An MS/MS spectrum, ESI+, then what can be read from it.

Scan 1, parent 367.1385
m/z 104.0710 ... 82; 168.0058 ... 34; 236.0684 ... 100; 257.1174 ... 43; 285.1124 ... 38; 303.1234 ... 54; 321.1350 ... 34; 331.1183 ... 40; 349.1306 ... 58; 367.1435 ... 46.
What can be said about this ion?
C18H23O8+; most likely C18H22O8 as [M+H]+. No structure assigned. Estimated probability 0.95. RT = 4.3 min.
Peaks:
367.1435 precursor
331.1183 C18H19O6+ (loss of 2 H2O)
321.1350 C17H21O6+ (loss of CH2O2)
303.1234 C17H19O5+ (loss of CH2O2 + H2O)
285.1124 C17H17O4+ (loss of CH6O4)
257.1174 C16H17O3+
236.0684 C12H12O5+•
168.0058 C7H4O5+•

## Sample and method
Acquired on: Q Exactive
Study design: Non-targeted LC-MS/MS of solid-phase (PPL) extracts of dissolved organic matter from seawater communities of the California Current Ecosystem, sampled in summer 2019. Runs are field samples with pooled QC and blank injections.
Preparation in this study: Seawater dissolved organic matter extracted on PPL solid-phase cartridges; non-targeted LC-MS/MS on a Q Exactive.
Run type: pooled QC
Project: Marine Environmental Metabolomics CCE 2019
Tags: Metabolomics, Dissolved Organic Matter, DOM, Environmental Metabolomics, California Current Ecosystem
